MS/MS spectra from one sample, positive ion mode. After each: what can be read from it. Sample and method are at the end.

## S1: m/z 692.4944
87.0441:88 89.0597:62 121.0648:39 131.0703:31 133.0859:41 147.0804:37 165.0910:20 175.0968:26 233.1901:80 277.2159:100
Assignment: Ion C36H70NO11+, likely [M+NH4]+ of C36H66O11; structure open. Retention time: 10.6 min.
Structure candidates for C36H66O11 [M+NH4]+, most likely first: 0.10 CCCCCCCCCc1ccc(OCCOCCOCCOCCOCCOCCOCCOCCOCCOCCOC)cc1; 0.90 not listed

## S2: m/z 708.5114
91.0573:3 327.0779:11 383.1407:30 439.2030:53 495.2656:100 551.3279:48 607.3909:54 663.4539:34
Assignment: Unassigned. Retention time: 11.0 min.

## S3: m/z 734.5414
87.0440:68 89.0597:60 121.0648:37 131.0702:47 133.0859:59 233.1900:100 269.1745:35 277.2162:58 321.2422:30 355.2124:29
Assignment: Ion C39H76NO11+, likely [M+NH4]+ of C39H72O11; structure open. Retention time: 11.1 min.

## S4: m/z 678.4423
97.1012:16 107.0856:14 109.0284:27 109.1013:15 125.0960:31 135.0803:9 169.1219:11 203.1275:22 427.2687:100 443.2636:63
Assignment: Ion C34H64NO12+, likely [M+NH4]+ of C34H60O12; structure open. Retention time: 11.0 min.
Structure candidates for C34H60O12 [M+NH4]+, most likely first: 0.18 COC(=O)CCCCCCCC(=O)OCC(COC(=O)CCCCCCCC(OC)OC)OC(=O)CCCCCCCC(=O)OC (in silico); 0.82 not listed

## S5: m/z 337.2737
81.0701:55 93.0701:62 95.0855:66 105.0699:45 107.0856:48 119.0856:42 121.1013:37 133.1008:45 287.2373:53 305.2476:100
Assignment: The ion is C21H37O3+. Retention time: 11.5 min.

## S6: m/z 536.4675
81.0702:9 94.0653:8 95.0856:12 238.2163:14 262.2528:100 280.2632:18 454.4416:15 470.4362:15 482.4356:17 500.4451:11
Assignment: [M+H]+ of Cer 33:3;O3, C33H61NO4. Retention time: 12.8 min.

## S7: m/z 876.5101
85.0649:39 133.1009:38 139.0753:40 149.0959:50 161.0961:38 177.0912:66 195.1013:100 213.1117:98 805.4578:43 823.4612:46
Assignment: The ion is C47H74NO14+. Retention time: 10.9 min.

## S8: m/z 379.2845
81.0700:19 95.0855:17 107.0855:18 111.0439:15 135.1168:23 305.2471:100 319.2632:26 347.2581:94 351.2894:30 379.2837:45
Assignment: The ion is C23H39O4+. Retention time: 11.5 min.

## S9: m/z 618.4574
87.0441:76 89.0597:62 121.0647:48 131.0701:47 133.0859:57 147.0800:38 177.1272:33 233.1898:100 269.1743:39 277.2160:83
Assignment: Ion C33H64NO9+, likely [M+NH4]+ of C33H60O9; structure open. Retention time: 10.9 min.

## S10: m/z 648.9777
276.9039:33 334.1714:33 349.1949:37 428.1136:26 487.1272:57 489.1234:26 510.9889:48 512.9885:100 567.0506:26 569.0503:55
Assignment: No annotation. Retention time: 11.6 min.

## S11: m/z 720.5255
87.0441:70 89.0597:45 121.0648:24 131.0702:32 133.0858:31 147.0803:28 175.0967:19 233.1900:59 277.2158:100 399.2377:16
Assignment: Ion C38H74NO11+, likely [M+NH4]+ of C38H70O11; structure open. Retention time: 10.9 min.

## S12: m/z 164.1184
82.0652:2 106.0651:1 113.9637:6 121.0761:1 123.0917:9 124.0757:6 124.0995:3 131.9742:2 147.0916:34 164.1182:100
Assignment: Ion C9H14N3+, likely [M+H]+ of C9H13N3; structure open. Retention time: 13.1 min.

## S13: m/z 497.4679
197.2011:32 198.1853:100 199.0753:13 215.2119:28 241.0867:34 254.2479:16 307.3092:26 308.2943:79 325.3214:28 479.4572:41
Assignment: Ion C30H61N2O3+, likely [M+H]+ of C30H60N2O3; structure open. Class: Fatty Acyls. Retention time: 11.5 min.
Structure candidates for C30H60N2O3 [M+H]+, most likely first: 0.48 N-[2-(decanoylamino)ethyl]-12-hydroxyoctadecanamide, CCCCCCCCCC(=O)NCCNC(=O)CCCCCCCCCCC(O)CCCCCC; 0.52 not listed

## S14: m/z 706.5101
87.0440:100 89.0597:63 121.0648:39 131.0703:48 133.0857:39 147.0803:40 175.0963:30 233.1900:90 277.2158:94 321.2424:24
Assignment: Ion C37H72NO11+, likely [M+NH4]+ of C37H68O11; structure open. Retention time: 10.8 min.

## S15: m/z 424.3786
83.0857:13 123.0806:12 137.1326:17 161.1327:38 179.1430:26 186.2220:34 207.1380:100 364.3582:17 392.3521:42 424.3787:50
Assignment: Ion C26H50NO3+, likely [M+H]+ of C26H49NO3; structure open. Retention time: 11.9 min.

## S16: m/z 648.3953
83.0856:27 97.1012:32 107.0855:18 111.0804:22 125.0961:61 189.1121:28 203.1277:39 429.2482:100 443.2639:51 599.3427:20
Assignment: Ion C32H58NO12+, likely [M+NH4]+ of C32H54O12; structure open. Retention time: 10.8 min.

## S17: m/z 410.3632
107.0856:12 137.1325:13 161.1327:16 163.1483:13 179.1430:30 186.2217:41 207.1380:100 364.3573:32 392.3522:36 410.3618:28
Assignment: Ion C25H48NO3+, likely [M+H]+ of C25H47NO3; structure open. Retention time: 11.4 min.

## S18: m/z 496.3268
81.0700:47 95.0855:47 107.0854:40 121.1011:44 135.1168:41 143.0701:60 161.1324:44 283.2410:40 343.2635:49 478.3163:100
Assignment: The ion is C27H46NO7+. Retention time: 10.8 min.

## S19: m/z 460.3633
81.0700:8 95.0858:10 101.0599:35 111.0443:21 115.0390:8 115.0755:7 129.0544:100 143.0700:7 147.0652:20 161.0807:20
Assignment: The ion is C25H50NO6+. Retention time: 11.5 min.

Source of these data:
Source given for the study: environmental samples
Instrument: Q Exactive
Run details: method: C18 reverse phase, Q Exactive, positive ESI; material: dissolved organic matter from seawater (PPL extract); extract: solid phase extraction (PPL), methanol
Project: Lab ETNP 2017 and 2018
Repository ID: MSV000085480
